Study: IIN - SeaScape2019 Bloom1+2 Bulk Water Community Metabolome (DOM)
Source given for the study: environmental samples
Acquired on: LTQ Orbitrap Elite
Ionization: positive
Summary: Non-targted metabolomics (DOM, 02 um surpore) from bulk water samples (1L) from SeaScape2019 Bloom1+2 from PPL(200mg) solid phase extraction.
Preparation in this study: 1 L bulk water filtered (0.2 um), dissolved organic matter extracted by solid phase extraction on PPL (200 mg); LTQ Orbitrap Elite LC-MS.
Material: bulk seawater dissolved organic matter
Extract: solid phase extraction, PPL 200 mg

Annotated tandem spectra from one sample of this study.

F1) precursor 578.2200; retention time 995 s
59.0491 5 (C3H7O+), 69.0696 10 (C5H9+), 103.0385 5 (C4H7O3+), 117.0542 93 (C5H9O3+), 135.0646 5 (C5H11O4+), 149.0228 25 (C8H5O3+), 163.0385 26 (C9H7O3+), 193.0490 92 (C10H9O4+), 199.0742 4, 207.0644 8 (C11H11O4+)
211.0594 3, 217.0850 28 (C13H13O3+), 261.1114 9 (C15H17O4+), 265.0706 4 (C13H13O6+), 279.1219 100 (C15H19O5+), 283.0806 31 (C13H15O7+), 309.0960 5 (C15H17O7+), 341.0647 13 (C18H13O7+), 351.1424 48 (C18H23O7+), 359.0752 70 (C18H15O8+)
373.0902 4 (C19H17O8+), 385.0904 6 (C20H17O8+), 415.1377 34 (C22H23O8+), 427.1380 39 (C23H23O8+), 441.1512 4, 471.1637 18 (C25H27O9+), 499.1602 8, 543.1849 35 (C28H31O11+)
C28H36NO12+; most likely C28H32O12 as [M+NH4]+. No structure assigned. Estimated probability 0.97.

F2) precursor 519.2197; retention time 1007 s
69.0695 15 (C5H9+), 73.0643 3, 99.0071 3, 104.1063 2, 117.0179 3, 149.0229 38 (C8H5O3+), 167.0339 4 (C8H7O4+), 184.0727 4, 185.0804 11 (C9H13O4+), 217.0854 43 (C13H13O3+)
219.1743 4 (C15H23O+), 220.1776 4, 221.0800 11 (C12H13O4+), 235.0958 26 (C13H15O4+), 249.0750 69 (C13H13O5+), 253.1057 9 (C13H17O5+), 267.0855 38 (C13H15O6+), 289.1427 4 (C17H21O4+), 335.1480 100 (C18H23O6+), 421.2227 2
Precursor ion composition C27H35O10+; no structure assigned.

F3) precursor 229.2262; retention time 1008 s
57.0695 2, 130.1587 100 (C8H20N+), 156.1380 13 (C9H18NO+), 229.2269 42 (C13H29N2O+ (precursor))
C13H29N2O+; most likely C13H28N2O as [M+H]+. No structure assigned. Estimated probability 0.99.
Possible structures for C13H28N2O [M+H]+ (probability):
1,1,3-tributylurea, CCCCNC(=O)N(CCCC)CCCC, p=0.28
not listed, p=0.72

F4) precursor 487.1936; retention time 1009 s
69.0695 14 (C5H9+), 149.0229 100 (C8H5O3+), 167.0335 9 (C8H7O4+), 199.0748 4, 217.0854 26 (C13H13O3+), 235.0958 87 (C13H15O4+), 253.1064 28 (C13H17O5+), 303.1591 3, 321.1688 33 (C18H25O5+), 383.1115 32 (C21H19O7+)
401.1220 35 (C21H21O8+), 469.1843 11 (C26H29O8+)
Ion formula C26H31O9+; adduct and structure open. Estimated probability 0.94.

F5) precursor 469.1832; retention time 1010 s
69.0695 17 (C5H9+), 149.0229 100 (C8H5O3+), 167.0334 3, 199.0748 6 (C13H11O2+), 217.0852 52 (C13H13O3+), 235.0958 23 (C13H15O4+), 253.1063 5 (C13H17O5+), 303.1581 4 (C18H23O4+), 383.1114 27 (C21H19O7+), 401.1219 33 (C21H21O8+)
469.1843 21 (C26H29O8+ (precursor))
Best ion formula, uncertain: C26H29O8+. Estimated probability 0.58.

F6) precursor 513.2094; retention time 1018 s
69.0695 17 (C5H9+), 149.0230 75 (C8H5O3+), 177.0551 3, 193.0491 96 (C10H9O4+), 199.0749 14 (C13H11O2+), 217.0853 58 (C13H13O3+), 235.0955 9 (C13H15O4+), 253.1068 4 (C13H17O5+), 261.1113 12 (C15H17O4+), 279.1218 8 (C15H19O5+)
303.1572 3, 341.0647 40 (C18H13O7+), 359.0752 90 (C18H15O8+), 383.1118 10 (C21H19O7+), 401.1226 12 (C21H21O8+), 427.1377 100 (C23H23O8+), 513.2089 17 (C28H33O9+ (precursor))
Best ion formula, uncertain: C28H33O9+. Estimated probability 0.56.

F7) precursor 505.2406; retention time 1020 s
69.0696 22 (C5H9+), 87.0802 4, 99.0074 2, 117.0180 3, 149.0231 44 (C8H5O3+), 167.0337 26 (C8H7O4+), 185.0444 5 (C8H9O5+), 185.0806 11 (C9H13O4+), 217.0856 32 (C13H13O3+), 235.0962 52 (C13H15O4+)
253.1068 64 (C13H17O5+), 303.1587 10 (C18H23O4+), 321.1692 100 (C18H25O5+), 407.2417 4 (C23H35O6+), 419.1694 12 (C22H27O8+), 505.2412 4 (C27H37O9+ (precursor))
Best ion formula, uncertain: C27H37O9+. Estimated probability 0.64.

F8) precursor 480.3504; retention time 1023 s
57.0332 49 (C3H5O+), 59.0489 8 (C3H7O+), 69.0695 2, 81.0696 10 (C6H9+), 87.0434 3, 97.0644 8 (C6H9O+), 99.0802 38 (C6H11O+), 101.0959 6 (C6H13O+), 115.0751 63 (C6H11O2+), 117.0909 5 (C6H13O2+)
149.0230 4, 157.1222 100 (C9H17O2+), 207.0652 3, 208.0677 2, 215.1631 3, 357.2767 2, 381.2784 2, 399.2886 5, 409.2711 2, 417.2995 5
427.2817 3
C24H50NO8+; most likely C24H46O8 as [M+NH4]+. No structure assigned. Estimated probability 0.96.

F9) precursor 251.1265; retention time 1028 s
57.0702 3, 95.0855 3, 121.1006 4 (C9H13+), 137.0963 3, 145.1008 3, 149.0230 100 (C8H5O3+), 149.0959 4, 159.1163 3, 167.0334 3, 167.1058 4 (C10H15O2+)
173.1322 4 (C13H17+), 177.0544 17 (C10H9O3+), 177.0905 3, 177.1266 4 (C12H17O+), 191.1059 3, 191.1425 17, 193.0491 19 (C10H9O4+), 195.1021 7, 195.1162 3, 195.1371 9 (C12H19O2+)
205.1215 3, 209.1317 4, 209.1521 3, 219.1374 5, 223.1118 5, 223.1475 4, 233.1151 4, 233.1525 18
C14H19O4+; most likely C14H18O4 as [M+H]+. No structure assigned. Likely class: Benzene and substituted derivatives. Estimated probability 0.98.

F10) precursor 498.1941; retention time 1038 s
59.0493 2, 69.0695 14 (C5H9+), 104.1068 2, 113.0230 13 (C5H5O3+), 117.0542 36 (C5H9O3+), 149.0223 6 (C8H5O3+), 163.0386 100 (C9H7O3+), 181.0493 19 (C9H9O4+), 184.0732 7, 193.0489 6 (C10H9O4+)
199.0960 57 (C10H15O4+), 199.1702 3, 207.0650 10 (C11H11O4+), 217.0865 6, 249.1114 39 (C14H17O4+), 283.0805 50 (C13H15O7+), 351.1431 22 (C18H23O7+), 365.1217 8 (C18H21O8+), 391.1374 36 (C20H23O8+)
C23H32NO11+; most likely C23H28O11 as [M+NH4]+. No structure assigned. Estimated probability 0.99.

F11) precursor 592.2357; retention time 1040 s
59.0492 8 (C3H7O+), 69.0699 7 (C5H9+), 117.0542 95 (C5H9O3+), 149.0232 49 (C8H5O3+), 163.0387 29 (C9H7O3+), 167.0340 5 (C8H7O4+), 171.0442 8 (C11H7O2+), 189.0545 16 (C11H9O3+), 193.0498 12 (C10H9O4+), 207.0645 79 (C11H11O4+)
217.0849 31 (C13H13O3+), 235.0972 10, 275.1274 9 (C16H19O4+), 283.0804 38 (C13H15O7+), 293.1378 100 (C16H21O5+), 351.1432 58 (C18H23O7+), 355.0815 9, 359.0753 6 (C18H15O8+), 373.0902 22 (C19H17O8+), 383.1134 7
385.1284 7, 401.1227 10 (C21H21O8+), 415.1376 76 (C22H23O8+), 423.1446 6, 441.1530 45 (C24H25O8+), 485.1799 9 (C26H29O9+), 499.1567 14 (C26H27O10+), 557.1999 19 (C29H33O11+)
C29H38NO12+; most likely C29H34O12 as [M+NH4]+. No structure assigned. Estimated probability 0.94.

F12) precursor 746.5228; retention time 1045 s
59.0488 22 (C3H7O+), 103.0749 11 (C5H11O2+), 117.0906 11 (C6H13O2+), 131.0699 100 (C6H11O3+), 175.1321 3, 189.1120 3
C36H76NO14+; most likely C36H72O14 as [M+NH4]+. No structure assigned. Likely class: Organooxygen compounds. Estimated probability 0.94.
Possible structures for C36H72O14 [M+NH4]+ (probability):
CC(O)COC(C)COC(C)COC(C)COC(C)COC(C)COC(C)COC(C)COC(C)COC(C)COC(C)COCCC(=O)O, p=0.16
not listed, p=0.84

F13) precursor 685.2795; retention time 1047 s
149.0230 10 (C8H5O3+), 149.0947 3, 157.0482 4, 171.0644 3, 189.0531 3, 193.0480 5 (C10H9O4+), 199.0942 3, 207.0644 7 (C11H11O4+), 217.0849 2, 235.0955 2
247.0948 2, 295.1163 4, 296.1210 3, 305.0630 8 (C13H14NaO7+), 305.0987 55 (C14H18NaO6+), 323.1493 3, 363.1410 4 (C17H24NaO7+), 403.1725 99, 404.1773 5, 453.1148 5 (C22H22NaO9+)
507.1444 3, 541.1689 3, 569.1999 68, 570.2021 5, 685.2808 100 (C34H46NaO13+ (precursor))
C34H46NaO13+; most likely C34H46O13 as [M+Na]+. No structure assigned. Estimated probability 0.94.

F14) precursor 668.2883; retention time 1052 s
69.0698 6 (C5H9+), 138.9323 2, 149.0227 21 (C8H5O3+), 177.0546 3, 185.0809 5 (C9H13O4+), 193.0492 11 (C10H9O4+), 207.0647 21 (C11H11O4+), 217.0852 3, 219.0656 5, 235.0956 100 (C13H15O4+)
237.0751 34 (C12H13O5+), 279.0856 4 (C14H15O6+), 281.1016 2, 293.1013 9 (C15H17O6+), 293.1354 4, 303.0866 5, 305.1020 4, 319.1962 2, 320.1127 6 (C16H18NO6+), 321.1704 5
325.1277 6 (C16H21O7+), 335.1117 37 (C17H19O7+), 351.1421 4, 403.1721 3, 419.1696 3, 552.1910 2, 649.6716 3, 668.2795 6
C32H46NO14+; most likely C32H42O14 as [M+NH4]+. No structure assigned. Estimated probability 0.94.

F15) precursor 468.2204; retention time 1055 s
86.0962 6, 89.0594 7 (C4H9O2+), 104.1066 100, 124.9992 5, 133.0855 7 (C6H13O3+), 147.1166 3, 177.1124 3, 184.0729 19 (C9H12O4+•), 450.2723 3, 468.2226 4 (C23H34NO9+ (precursor))
Ion formula C23H34NO9+; adduct and structure open. Another ion of the same compound would help confirm this. Estimated probability 0.90.

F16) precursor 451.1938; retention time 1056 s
69.0694 37 (C5H9+), 113.0229 33 (C5H5O3+), 119.0851 5 (C9H11+), 133.0646 4, 145.1009 5 (C11H13+), 147.1163 5 (C11H15+), 149.0228 32 (C8H5O3+), 163.0385 100 (C9H7O3+), 167.0338 13 (C8H7O4+), 167.1052 5 (C10H15O2+)
181.0493 29 (C9H9O4+), 193.0492 5 (C10H9O4+), 197.1319 4 (C15H17+), 199.0959 97 (C10H15O4+), 207.0659 7, 209.1697 6, 217.0860 14 (C13H13O3+), 219.1356 4, 235.0956 32 (C13H15O4+), 243.1011 4
249.1116 52 (C14H17O4+), 253.1059 75 (C13H17O5+), 271.1324 5 (C17H19O3+), 321.1689 38 (C18H25O5+), 365.1239 10, 426.2393 5, 433.2697 8, 435.2588 5
Ion formula C23H31O9+; adduct and structure open. Likely class: Benzene and substituted derivatives. Estimated probability 0.94.

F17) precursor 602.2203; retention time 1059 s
69.0695 16 (C5H9+), 149.0229 77 (C8H5O3+), 185.0805 33 (C9H13O4+), 199.0746 5 (C13H11O2+), 217.0848 15 (C13H13O3+), 235.0958 100 (C13H15O4+), 351.1057 7 (C17H19O8+), 383.1108 31 (C21H19O7+), 401.1228 29 (C21H21O8+), 419.1682 24 (C22H27O8+)
469.1841 29 (C26H29O8+), 567.1826 5 (C30H31O11+)
C30H36NO12+; most likely C30H32O12 as [M+NH4]+. No structure assigned. Likely class: Carboxylic acids and derivatives. Estimated probability 0.99.
Possible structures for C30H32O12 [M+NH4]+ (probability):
CC(C)(COC(=O)C=CC(=O)O)COC(=O)c1ccc(C(=O)OCC(C)(C)COC(=O)c2ccc(C(=O)O)cc2)cc1 (in silico), p=0.12
not listed, p=0.88

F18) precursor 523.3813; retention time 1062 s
57.0331 100 (C3H5O+), 59.0488 52 (C3H7O+), 69.0696 3, 75.0438 3, 81.0695 22 (C6H9+), 83.0852 3, 97.0644 12 (C6H9O+), 99.0798 49 (C6H11O+), 101.0957 8 (C6H13O+), 109.1007 3
115.0749 69 (C6H11O2+), 117.0906 30 (C6H13O2+), 157.1218 87 (C9H17O2+), 160.8330 3, 163.9592 3, 165.0906 3, 175.1328 5 (C9H19O3+), 185.0771 6, 193.0500 5, 215.1048 3
261.1307 9, 285.1095 3, 323.0856 8, 341.0957 33, 344.0638 3, 400.0621 3, 439.3874 3, 449.1653 3
C27H55O9+; most likely C27H54O9 as [M+H]+. No structure assigned. Likely class: Organooxygen compounds. Estimated probability 0.91.
Possible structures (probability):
PPG (9), CC(O)COC(C)COC(C)COC(C)COC(C)COC(C)COC(C)COC(C)COC(C)CO as [M+H-H2O]+, p=0.16
C=CCOCC(C)OCC(C)OCC(C)OCC(C)OCC(C)OCC(C)OCC(C)OCC(C)O as [M+H]+ (in silico), p=0.14
C=CCOC(C)COC(C)COC(C)COC(C)COC(C)COC(C)COC(C)COC(C)CO as [M+H]+ (in silico), p=0.03
not listed, p=0.67

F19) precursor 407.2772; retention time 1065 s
81.0696 19 (C6H9+), 83.0490 20 (C5H7O+), 85.0644 15 (C5H9O+), 93.0694 15 (C7H9+), 95.0487 30 (C6H7O+), 95.0860 13 (C7H11+), 107.0852 19 (C8H11+), 109.0645 17 (C7H9O+), 109.1008 100 (C8H13+), 119.0859 13 (C9H11+)
121.1005 21 (C9H13+), 123.1163 22 (C9H15+), 135.1166 30 (C10H15+), 145.1012 22 (C11H13+), 149.1335 13, 151.1115 44 (C10H15O+), 153.1284 14, 155.0700 31 (C8H11O3+), 159.1165 24 (C12H15+), 161.1325 17 (C12H17+)
163.1127 13, 177.1284 14, 193.0497 19 (C10H9O4+), 193.1584 55 (C13H21O+), 205.1217 23 (C13H17O2+), 219.1742 17 (C15H23O+), 237.1841 28 (C15H25O2+), 389.2792 16
Ion formula C24H39O5+; adduct and structure open. Estimated probability 1.00.

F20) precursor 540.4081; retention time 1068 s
57.0332 49 (C3H5O+), 59.0488 20 (C3H7O+), 81.0696 8 (C6H9+), 87.0437 2, 97.0644 4 (C6H9O+), 99.0800 35 (C6H11O+), 101.0956 9 (C6H13O+), 115.0750 34 (C6H11O2+), 117.0907 21 (C6H13O2+), 157.1220 100 (C9H17O2+)
159.1381 2, 175.1324 5 (C9H19O3+), 215.1638 4, 251.1858 2, 400.3987 2, 502.3188 2
C27H58NO9+; most likely C27H54O9 as [M+NH4]+. No structure assigned. Likely class: Organooxygen compounds. Estimated probability 0.89.
Possible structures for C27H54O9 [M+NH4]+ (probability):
C=CCOCC(C)OCC(C)OCC(C)OCC(C)OCC(C)OCC(C)OCC(C)OCC(C)O (in silico), p=0.19
C=CCOC(C)COC(C)COC(C)COC(C)COC(C)COC(C)COC(C)COC(C)CO (in silico), p=0.03
not listed, p=0.78

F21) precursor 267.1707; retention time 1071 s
98.9838 100 (H4O4P+), 116.9944 13, 140.0106 3, 155.0465 15 (C4H12O4P+), 211.1091 2, 267.1742 3 (C12H28O4P+ (precursor))
C12H27O4P, seen as [M+H]+; assigned to Tributyl phosphate, CCCCOP(=O)(OCCCC)OCCCC. Likely class: Organic phosphoric acids and derivatives. Estimated probability 0.90.
Possible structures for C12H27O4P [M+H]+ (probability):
Tributyl phosphate, CCCCOP(=O)(OCCCC)OCCCC, p=0.90
not listed, p=0.10

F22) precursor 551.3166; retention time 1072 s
303.1913 2, 321.2026 5 (C17H30NaO4+), 335.2180 11 (C18H32NaO4+), 385.2699 2, 425.2104 2, 429.2601 6 (C24H38NaO5+), 433.2184 2, 461.2857 9 (C25H42NaO6+), 519.2909 72 (C27H44NaO8+), 551.3176 100 (C28H48NaO9+ (precursor))
C28H48NaO9+; most likely C28H48O9 as [M+Na]+. No structure assigned. Estimated probability 0.99.
